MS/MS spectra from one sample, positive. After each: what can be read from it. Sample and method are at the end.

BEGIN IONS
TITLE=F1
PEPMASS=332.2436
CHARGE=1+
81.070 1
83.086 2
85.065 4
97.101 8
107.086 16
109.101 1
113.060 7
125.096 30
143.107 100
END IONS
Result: Composition C17H34NO5+; not identified further. Confidence 0.98. Elutes at 527 s.
Assigned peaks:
- 85.065 = C5H9O+
- 97.101 = C7H13+
- 107.086 = C8H11+
- 113.060 = C6H9O2+
- 125.096 = C8H13O+
- 143.107 = C8H15O2+

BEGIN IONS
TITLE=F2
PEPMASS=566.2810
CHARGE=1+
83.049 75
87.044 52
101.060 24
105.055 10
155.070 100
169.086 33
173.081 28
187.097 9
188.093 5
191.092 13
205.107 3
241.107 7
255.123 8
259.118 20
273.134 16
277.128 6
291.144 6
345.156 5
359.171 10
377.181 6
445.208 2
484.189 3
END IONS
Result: C25H44NO13+; most likely C25H40O13 as [M+NH4]+. No structure assigned. Confidence 1.00. Elutes at 523 s.
Assigned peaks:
- 83.049 = C5H7O+
- 87.044 = C4H7O2+
- 101.060 = C5H9O2+
- 105.055 = C4H9O3+
- 155.070 = C8H11O3+
- 169.086 = C9H13O3+
- 173.081 = C8H13O4+
- 187.097 = C9H15O4+
- 191.092 = C8H15O5+
- 241.107 = C12H17O5+
- 255.123 = C13H19O5+
- 259.118 = C12H19O6+
- 273.134 = C13H21O6+
- 277.128 = C12H21O7+
- 291.144 = C13H23O7+
- 345.156 = C16H25O8+
- 359.171 = C17H27O8+
- 377.181 = C17H29O9+

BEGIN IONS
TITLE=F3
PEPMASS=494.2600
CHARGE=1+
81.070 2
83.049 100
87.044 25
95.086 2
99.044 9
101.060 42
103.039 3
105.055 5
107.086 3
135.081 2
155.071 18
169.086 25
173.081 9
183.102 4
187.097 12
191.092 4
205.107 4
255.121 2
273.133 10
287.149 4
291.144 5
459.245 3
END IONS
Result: C22H40NO11+; most likely C22H36O11 as [M+NH4]+. No structure assigned. Confidence 0.99. Elutes at 513 s.
Assigned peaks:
- 83.049 = C5H7O+
- 87.044 = C4H7O2+
- 99.044 = C5H7O2+
- 101.060 = C5H9O2+
- 105.055 = C4H9O3+
- 155.071 = C8H11O3+
- 169.086 = C9H13O3+
- 173.081 = C8H13O4+
- 183.102 = C10H15O3+
- 187.097 = C9H15O4+
- 191.092 = C8H15O5+
- 273.133 = C13H21O6+
- 291.144 = C13H23O7+

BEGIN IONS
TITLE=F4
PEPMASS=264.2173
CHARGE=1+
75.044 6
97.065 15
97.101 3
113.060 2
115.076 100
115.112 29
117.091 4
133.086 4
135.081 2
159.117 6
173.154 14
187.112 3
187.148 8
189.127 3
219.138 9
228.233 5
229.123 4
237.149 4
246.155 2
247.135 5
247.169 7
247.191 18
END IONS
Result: C13H30NO4+; most likely C13H26O4 as [M+NH4]+. No structure assigned. Confidence 0.95. Elutes at 525 s.
Assigned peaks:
- 75.044 = C3H7O2+
- 97.065 = C6H9O+
- 115.076 = C6H11O2+
- 115.112 = C7H15O+
- 117.091 = C6H13O2+
- 133.086 = C6H13O3+
- 173.154 = C10H21O2+ (loss of C3H9NO2)
- 247.191 = C13H27O4+ (loss of NH3)

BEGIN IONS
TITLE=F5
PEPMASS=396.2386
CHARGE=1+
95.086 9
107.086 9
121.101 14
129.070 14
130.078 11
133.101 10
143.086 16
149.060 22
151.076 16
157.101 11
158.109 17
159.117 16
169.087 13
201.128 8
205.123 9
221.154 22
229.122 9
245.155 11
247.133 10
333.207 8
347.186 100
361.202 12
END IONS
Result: C21H34NO6+; most likely C21H30O6 as [M+NH4]+. No structure assigned. Confidence 0.96. Elutes at 526 s.
Assigned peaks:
- 95.086 = C7H11+
- 107.086 = C8H11+
- 121.101 = C9H13+
- 129.070 = C10H9+
- 130.078 = C10H10+•
- 133.101 = C10H13+
- 143.086 = C11H11+
- 149.060 = C9H9O2+
- 151.076 = C9H11O2+
- 157.101 = C12H13+
- 158.109 = C12H14+•
- 159.117 = C12H15+
- 169.087 = C9H13O3+
- 201.128 = C14H17O+
- 205.123 = C13H17O2+
- 221.154 = C14H21O2+
- 245.155 = C16H21O2+
- 247.133 = C15H19O3+
- 347.186 = C20H27O5+ (loss of CH7NO)
- 361.202 = C21H29O5+ (loss of H2O + NH3)

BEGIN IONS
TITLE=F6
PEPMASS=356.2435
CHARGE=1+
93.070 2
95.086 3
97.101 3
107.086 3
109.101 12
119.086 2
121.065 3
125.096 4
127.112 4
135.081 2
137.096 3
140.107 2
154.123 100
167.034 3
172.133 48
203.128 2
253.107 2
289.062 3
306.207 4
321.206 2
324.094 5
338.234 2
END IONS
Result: C19H34NO5+; most likely C19H33NO5 as [M+H]+. No structure assigned. Confidence 0.96. Elutes at 521 s.
Assigned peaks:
- 109.101 = C8H13+
- 125.096 = C8H13O+
- 154.123 = C9H16NO+
- 172.133 = C9H18NO2+

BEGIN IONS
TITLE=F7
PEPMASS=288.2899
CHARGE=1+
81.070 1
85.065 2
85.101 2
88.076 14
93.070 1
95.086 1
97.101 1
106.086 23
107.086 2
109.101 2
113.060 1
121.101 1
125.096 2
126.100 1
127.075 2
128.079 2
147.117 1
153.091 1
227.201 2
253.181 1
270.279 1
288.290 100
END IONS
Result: Composition C17H38NO2+; not identified further. Confidence 1.00. Elutes at 536 s.
Assigned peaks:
- 81.070 = C6H9+
- 85.065 = C5H9O+
- 85.101 = C6H13+
- 93.070 = C7H9+
- 95.086 = C7H11+
- 97.101 = C7H13+
- 107.086 = C8H11+
- 109.101 = C8H13+
- 121.101 = C9H13+
- 125.096 = C8H13O+
- 270.279 = C17H36NO+ (loss of H2O)
- 288.290 = C17H38NO2+ precursor

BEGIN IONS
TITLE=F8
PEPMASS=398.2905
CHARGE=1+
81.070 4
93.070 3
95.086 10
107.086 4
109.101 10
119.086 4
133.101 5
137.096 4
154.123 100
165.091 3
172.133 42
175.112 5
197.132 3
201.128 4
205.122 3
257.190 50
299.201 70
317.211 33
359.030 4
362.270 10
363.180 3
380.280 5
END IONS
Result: Ion formula probably C22H40NO5+. Confidence 0.88. Elutes at 520 s.
Assigned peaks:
- 95.086 = C7H11+
- 107.086 = C8H11+
- 109.101 = C8H13+
- 119.086 = C9H11+
- 133.101 = C10H13+
- 154.123 = C9H16NO+
- 172.133 = C9H18NO2+
- 175.112 = C12H15O+
- 299.201 = C20H27O2+ (loss of C2H13NO3)
- 317.211 = C20H29O3+ (loss of C2H11NO2)
- 362.270 = C22H36NO3+ (loss of 2 H2O)
- 380.280 = C22H38NO4+ (loss of H2O)

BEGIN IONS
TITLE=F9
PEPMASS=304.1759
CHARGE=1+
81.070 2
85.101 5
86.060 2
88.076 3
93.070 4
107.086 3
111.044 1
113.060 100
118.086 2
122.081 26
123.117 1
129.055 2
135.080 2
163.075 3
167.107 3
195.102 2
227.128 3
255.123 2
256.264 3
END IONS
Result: Composition C14H26NO6+; not identified further. Confidence 1.00. Elutes at 527 s.
Assigned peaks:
- 85.101 = C6H13+
- 113.060 = C6H9O2+

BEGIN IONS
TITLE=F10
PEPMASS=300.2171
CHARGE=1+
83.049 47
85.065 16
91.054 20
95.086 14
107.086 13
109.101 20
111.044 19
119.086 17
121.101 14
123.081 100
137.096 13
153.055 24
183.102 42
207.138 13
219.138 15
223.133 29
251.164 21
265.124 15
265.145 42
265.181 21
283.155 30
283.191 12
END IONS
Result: C16H30NO4+; most likely C16H26O4 as [M+NH4]+. No structure assigned. Confidence 0.97. Elutes at 514 s.
Assigned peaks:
- 83.049 = C5H7O+
- 85.065 = C5H9O+
- 91.054 = C7H7+
- 95.086 = C7H11+
- 107.086 = C8H11+
- 109.101 = C8H13+
- 111.044 = C6H7O2+
- 119.086 = C9H11+
- 121.101 = C9H13+
- 123.081 = C8H11O+
- 137.096 = C9H13O+
- 153.055 = C8H9O3+
- 183.102 = C10H15O3+
- 207.138 = C13H19O2+ (loss of C3H11NO2)
- 219.138 = C14H19O2+ (loss of C2H11NO2)
- 223.133 = C13H19O3+ (loss of C3H11NO)
- 251.164 = C15H23O3+ (loss of CH7NO)
- 265.181 = C16H25O3+ (loss of H2O + NH3)
- 283.191 = C16H27O4+ (loss of NH3)

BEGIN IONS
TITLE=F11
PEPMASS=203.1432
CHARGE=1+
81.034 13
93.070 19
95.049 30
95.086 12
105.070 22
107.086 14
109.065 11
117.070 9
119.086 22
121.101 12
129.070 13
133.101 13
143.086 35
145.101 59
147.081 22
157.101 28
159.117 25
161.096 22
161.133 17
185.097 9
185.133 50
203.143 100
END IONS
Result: Composition C14H19O+; not identified further. Confidence 1.00. Elutes at 535 s.
Assigned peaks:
- 81.034 = C5H5O+
- 93.070 = C7H9+
- 95.049 = C6H7O+
- 95.086 = C7H11+
- 105.070 = C8H9+ (loss of C6H10O)
- 107.086 = C8H11+ (loss of C6H8O)
- 109.065 = C7H9O+ (loss of C7H10)
- 117.070 = C9H9+ (loss of C5H10O)
- 119.086 = C9H11+ (loss of C5H8O)
- 121.101 = C9H13+ (loss of C5H6O)
- 129.070 = C10H9+ (loss of C4H10O)
- 133.101 = C10H13+ (loss of C4H6O)
- 143.086 = C11H11+ (loss of C3H8O)
- 145.101 = C11H13+ (loss of C3H6O)
- 147.081 = C10H11O+ (loss of C4H8)
- 157.101 = C12H13+ (loss of C2H6O)
- 159.117 = C12H15+ (loss of C2H4O)
- 161.096 = C11H13O+ (loss of C3H6)
- 161.133 = C12H17+ (loss of C2H2O)
- 185.133 = C14H17+ (loss of H2O)
- 203.143 = C14H19O+ precursor

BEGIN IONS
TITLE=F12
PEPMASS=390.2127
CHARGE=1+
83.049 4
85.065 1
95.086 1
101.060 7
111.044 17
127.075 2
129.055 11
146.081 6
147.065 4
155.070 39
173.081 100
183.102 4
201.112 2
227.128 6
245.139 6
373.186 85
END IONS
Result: C18H32NO8+; most likely C18H28O8 as [M+NH4]+. No structure assigned. Class: Carboxylic acids and derivatives. Confidence 1.00. Elutes at 529 s.
Assigned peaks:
- 83.049 = C5H7O+
- 101.060 = C5H9O2+
- 111.044 = C6H7O2+
- 129.055 = C6H9O3+
- 155.070 = C8H11O3+
- 173.081 = C8H13O4+
- 183.102 = C10H15O3+
- 227.128 = C12H19O4+
- 245.139 = C12H21O5+
- 373.186 = C18H29O8+ (loss of NH3)
Structure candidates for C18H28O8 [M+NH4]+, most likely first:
- O=C1CCCCC(=O)OCCOC(=O)CCCCC(=O)OCCCCO1 (in silico): 0.11
- something else: 0.89

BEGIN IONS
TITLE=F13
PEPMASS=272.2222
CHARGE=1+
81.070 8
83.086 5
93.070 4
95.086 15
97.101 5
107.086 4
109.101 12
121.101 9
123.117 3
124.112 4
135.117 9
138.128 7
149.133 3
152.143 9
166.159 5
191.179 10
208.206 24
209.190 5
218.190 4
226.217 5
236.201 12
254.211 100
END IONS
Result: C15H30NO3+; most likely C15H29NO3 as [M+H]+. No structure assigned. Confidence 0.98. Elutes at 533 s.
Assigned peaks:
- 81.070 = C6H9+
- 83.086 = C6H11+
- 95.086 = C7H11+
- 97.101 = C7H13+
- 107.086 = C8H11+
- 109.101 = C8H13+
- 121.101 = C9H13+
- 124.112 = C8H14N+
- 135.117 = C10H15+
- 138.128 = C9H16N+
- 152.143 = C10H18N+
- 166.159 = C11H20N+
- 191.179 = C14H23+ (loss of CH7NO3)
- 208.206 = C14H26N+ (loss of CH2O2 + H2O)
- 209.190 = C14H25O+ (loss of CH5NO2)
- 226.217 = C14H28NO+ (loss of CH2O2)
- 236.201 = C15H26NO+ (loss of 2 H2O)
- 254.211 = C15H28NO2+ (loss of H2O)
Structure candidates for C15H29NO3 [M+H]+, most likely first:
- 15-amino-15-oxopentadecanoic acid, NC(=O)CCCCCCCCCCCCCC(=O)O (in silico): 0.16
- something else: 0.84

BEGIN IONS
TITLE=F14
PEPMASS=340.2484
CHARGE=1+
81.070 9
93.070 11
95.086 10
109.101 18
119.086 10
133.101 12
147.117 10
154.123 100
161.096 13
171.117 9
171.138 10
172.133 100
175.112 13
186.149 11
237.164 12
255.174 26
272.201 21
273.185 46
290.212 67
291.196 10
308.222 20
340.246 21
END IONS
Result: C19H34NO4+; most likely C19H33NO4 as [M+H]+. No structure assigned. Confidence 0.90. Elutes at 533 s.
Assigned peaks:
- 81.070 = C6H9+
- 93.070 = C7H9+
- 95.086 = C7H11+
- 109.101 = C8H13+
- 119.086 = C9H11+
- 133.101 = C10H13+
- 147.117 = C11H15+
- 154.123 = C9H16NO+
- 161.096 = C11H13O+
- 171.117 = C13H15+
- 171.138 = C10H19O2+
- 172.133 = C9H18NO2+
- 175.112 = C12H15O+
- 186.149 = C10H20NO2+
- 237.164 = C18H21+
- 255.174 = C18H23O+ (loss of CH11NO3)
- 272.201 = C18H26NO+ (loss of CH8O3)
- 273.185 = C18H25O2+ (loss of CH9NO2)
- 290.212 = C18H28NO2+ (loss of CH6O2)
- 291.196 = C18H27O3+ (loss of CH7NO)
- 308.222 = C18H30NO3+ (loss of CH4O)
- 340.246 = C19H34NO4+ precursor

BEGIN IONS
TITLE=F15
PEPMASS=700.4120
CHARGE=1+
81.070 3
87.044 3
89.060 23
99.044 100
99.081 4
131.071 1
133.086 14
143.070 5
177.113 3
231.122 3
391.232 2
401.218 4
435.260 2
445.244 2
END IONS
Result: C32H62NO15+; most likely C32H58O15 as [M+NH4]+. No structure assigned. Confidence 0.99. Elutes at 510 s.
Assigned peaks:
- 89.060 = C4H9O2+
- 99.044 = C5H7O2+
- 99.081 = C6H11O+
- 133.086 = C6H13O3+
- 143.070 = C7H11O3+

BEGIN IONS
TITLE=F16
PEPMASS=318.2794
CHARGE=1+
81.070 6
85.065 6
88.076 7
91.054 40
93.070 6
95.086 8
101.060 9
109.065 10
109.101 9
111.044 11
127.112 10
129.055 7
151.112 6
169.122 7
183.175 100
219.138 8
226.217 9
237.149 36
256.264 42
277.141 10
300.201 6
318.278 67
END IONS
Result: Composition C21H36NO+; not identified further. Confidence 0.99. Elutes at 515 s.
Assigned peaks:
- 81.070 = C6H9+
- 85.065 = C5H9O+
- 88.076 = C4H10NO+
- 91.054 = C7H7+
- 93.070 = C7H9+
- 95.086 = C7H11+
- 109.065 = C7H9O+
- 109.101 = C8H13+
- 127.112 = C8H15O+
- 151.112 = C10H15O+
- 183.175 = C12H23O+
- 226.217 = C14H28NO+ (loss of C7H8)
- 318.278 = C21H36NO+ precursor

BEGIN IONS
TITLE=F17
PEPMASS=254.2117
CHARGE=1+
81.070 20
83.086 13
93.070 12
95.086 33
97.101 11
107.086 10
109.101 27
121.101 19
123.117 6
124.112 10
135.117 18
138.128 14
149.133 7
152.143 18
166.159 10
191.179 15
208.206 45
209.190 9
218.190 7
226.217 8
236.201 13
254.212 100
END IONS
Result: Composition C15H28NO2+; not identified further. Confidence 0.99. Elutes at 532 s.
Assigned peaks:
- 81.070 = C6H9+
- 83.086 = C6H11+
- 93.070 = C7H9+
- 95.086 = C7H11+
- 97.101 = C7H13+
- 107.086 = C8H11+
- 109.101 = C8H13+
- 121.101 = C9H13+
- 123.117 = C9H15+
- 124.112 = C8H14N+
- 135.117 = C10H15+
- 138.128 = C9H16N+
- 149.133 = C11H17+
- 152.143 = C10H18N+
- 166.159 = C11H20N+ (loss of C4H8O2)
- 191.179 = C14H23+ (loss of CH5NO2)
- 208.206 = C14H26N+ (loss of CH2O2)
- 209.190 = C14H25O+ (loss of CH3NO)
- 218.190 = C15H24N+ (loss of 2 H2O)
- 226.217 = C14H28NO+ (loss of CO)
- 236.201 = C15H26NO+ (loss of H2O)
- 254.212 = C15H28NO2+ precursor

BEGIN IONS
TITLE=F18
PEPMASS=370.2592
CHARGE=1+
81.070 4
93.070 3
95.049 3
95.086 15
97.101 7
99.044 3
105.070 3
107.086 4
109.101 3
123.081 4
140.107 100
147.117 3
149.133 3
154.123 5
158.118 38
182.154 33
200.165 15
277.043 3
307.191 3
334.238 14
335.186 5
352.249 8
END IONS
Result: C20H36NO5+; most likely C20H35NO5 as [M+H]+. No structure assigned. Confidence 0.71. Elutes at 511 s.
Assigned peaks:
- 81.070 = C6H9+
- 95.086 = C7H11+
- 97.101 = C7H13+
- 123.081 = C8H11O+
- 140.107 = C8H14NO+
- 154.123 = C9H16NO+
- 158.118 = C8H16NO2+
- 182.154 = C11H20NO+
- 200.165 = C11H22NO2+
- 334.238 = C20H32NO3+ (loss of 2 H2O)
- 352.249 = C20H34NO4+ (loss of H2O)

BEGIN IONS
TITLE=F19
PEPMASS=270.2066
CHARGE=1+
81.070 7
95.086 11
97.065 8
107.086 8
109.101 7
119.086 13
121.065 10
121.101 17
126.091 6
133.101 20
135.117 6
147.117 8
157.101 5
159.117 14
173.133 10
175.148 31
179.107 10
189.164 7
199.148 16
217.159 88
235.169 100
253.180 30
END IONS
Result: Composition C15H28NO3+; not identified further. Confidence 1.00. Elutes at 530 s.
Assigned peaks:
- 81.070 = C6H9+
- 95.086 = C7H11+
- 97.065 = C6H9O+
- 107.086 = C8H11+
- 109.101 = C8H13+
- 119.086 = C9H11+
- 121.065 = C8H9O+
- 121.101 = C9H13+
- 133.101 = C10H13+
- 135.117 = C10H15+
- 147.117 = C11H15+
- 157.101 = C12H13+
- 159.117 = C12H15+
- 173.133 = C13H17+ (loss of C2H11NO3)
- 175.148 = C13H19+ (loss of C2H9NO3)
- 189.164 = C14H21+ (loss of CH7NO3)
- 199.148 = C15H19+ (loss of H9NO3)
- 217.159 = C15H21O+ (loss of 2 H2O + NH3)
- 235.169 = C15H23O2+ (loss of H2O + NH3)
- 253.180 = C15H25O3+ (loss of NH3)

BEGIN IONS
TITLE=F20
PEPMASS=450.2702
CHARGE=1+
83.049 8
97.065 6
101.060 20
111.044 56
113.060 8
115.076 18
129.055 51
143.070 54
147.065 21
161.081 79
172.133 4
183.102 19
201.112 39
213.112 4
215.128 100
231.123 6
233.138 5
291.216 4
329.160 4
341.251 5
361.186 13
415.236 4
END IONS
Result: C21H40NO9+; most likely C21H36O9 as [M+NH4]+. No structure assigned. Confidence 0.97. Elutes at 532 s.
Assigned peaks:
- 83.049 = C5H7O+
- 97.065 = C6H9O+
- 101.060 = C5H9O2+
- 111.044 = C6H7O2+
- 113.060 = C6H9O2+
- 115.076 = C6H11O2+
- 129.055 = C6H9O3+
- 143.070 = C7H11O3+
- 147.065 = C6H11O4+
- 161.081 = C7H13O4+
- 183.102 = C10H15O3+
- 201.112 = C10H17O4+
- 215.128 = C11H19O4+
- 231.123 = C11H19O5+
- 233.138 = C11H21O5+
- 361.186 = C17H29O8+ (loss of C4H11NO)

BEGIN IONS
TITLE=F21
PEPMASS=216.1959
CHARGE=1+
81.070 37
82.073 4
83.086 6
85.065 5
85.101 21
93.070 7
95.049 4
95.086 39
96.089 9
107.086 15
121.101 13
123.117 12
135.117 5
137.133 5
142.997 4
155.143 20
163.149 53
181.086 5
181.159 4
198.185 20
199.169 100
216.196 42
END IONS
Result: Composition C12H26NO2+; not identified further. Confidence 1.00. Elutes at 516 s.
Assigned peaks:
- 81.070 = C6H9+
- 83.086 = C6H11+
- 85.065 = C5H9O+
- 85.101 = C6H13+
- 93.070 = C7H9+
- 95.049 = C6H7O+
- 95.086 = C7H11+
- 107.086 = C8H11+
- 121.101 = C9H13+ (loss of C3H13NO2)
- 123.117 = C9H15+ (loss of C3H11NO2)
- 135.117 = C10H15+ (loss of C2H11NO2)
- 137.133 = C10H17+ (loss of C2H9NO2)
- 155.143 = C10H19O+ (loss of C2H7NO)
- 163.149 = C12H19+ (loss of 2 H2O + NH3)
- 181.159 = C12H21O+ (loss of H2O + NH3)
- 198.185 = C12H24NO+ (loss of H2O)
- 199.169 = C12H23O2+ (loss of NH3)
- 216.196 = C12H26NO2+ precursor

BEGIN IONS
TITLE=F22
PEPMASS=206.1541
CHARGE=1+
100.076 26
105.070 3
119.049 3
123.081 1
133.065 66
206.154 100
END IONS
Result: C13H20NO+; most likely C13H19NO as [M+H]+. No structure assigned. Confidence 0.99. Elutes at 513 s.
Assigned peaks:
- 100.076 = C5H10NO+
- 105.070 = C8H9+
- 119.049 = C8H7O+ (loss of C5H13N)
- 133.065 = C9H9O+ (loss of C4H11N)
- 206.154 = C13H20NO+ precursor

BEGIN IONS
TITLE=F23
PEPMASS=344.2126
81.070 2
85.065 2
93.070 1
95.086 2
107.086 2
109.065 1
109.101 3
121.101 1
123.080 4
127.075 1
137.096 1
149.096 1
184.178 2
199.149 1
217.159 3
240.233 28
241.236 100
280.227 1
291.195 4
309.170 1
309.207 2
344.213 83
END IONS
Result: Unassigned. Elutes at 520 s.

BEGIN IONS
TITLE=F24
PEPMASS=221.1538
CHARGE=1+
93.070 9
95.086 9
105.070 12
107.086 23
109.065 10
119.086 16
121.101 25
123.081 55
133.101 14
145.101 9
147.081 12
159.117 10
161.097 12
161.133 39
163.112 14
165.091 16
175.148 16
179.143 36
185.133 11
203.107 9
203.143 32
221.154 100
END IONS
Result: Composition C14H21O2+; not identified further. Confidence 1.00. Elutes at 509 s.
Assigned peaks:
- 93.070 = C7H9+
- 95.086 = C7H11+
- 105.070 = C8H9+
- 107.086 = C8H11+
- 109.065 = C7H9O+
- 119.086 = C9H11+
- 121.101 = C9H13+
- 123.081 = C8H11O+ (loss of C6H10O)
- 133.101 = C10H13+ (loss of C4H8O2)
- 145.101 = C11H13+ (loss of C3H8O2)
- 147.081 = C10H11O+ (loss of C4H10O)
- 159.117 = C12H15+ (loss of C2H6O2)
- 161.097 = C11H13O+ (loss of C3H8O)
- 161.133 = C12H17+ (loss of C2H4O2)
- 163.112 = C11H15O+ (loss of C3H6O)
- 165.091 = C10H13O2+ (loss of C4H8)
- 175.148 = C13H19+ (loss of CH2O2)
- 179.143 = C12H19O+ (loss of C2H2O)
- 185.133 = C14H17+ (loss of 2 H2O)
- 203.143 = C14H19O+ (loss of H2O)
- 221.154 = C14H21O2+ precursor

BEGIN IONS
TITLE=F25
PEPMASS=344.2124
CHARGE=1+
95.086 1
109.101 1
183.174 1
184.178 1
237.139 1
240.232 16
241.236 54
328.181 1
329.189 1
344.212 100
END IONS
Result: Not annotated. Elutes at 515 s.

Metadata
Source given for the study: environmental samples
Acquired on: Q Exactive
Study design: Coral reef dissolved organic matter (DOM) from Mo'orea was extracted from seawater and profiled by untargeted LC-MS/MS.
Method: Q Exactive LC-MS/MS, PPL extract
Material: seawater DOM (PPL extract)
Setting: coral reef, Mo'orea
Title: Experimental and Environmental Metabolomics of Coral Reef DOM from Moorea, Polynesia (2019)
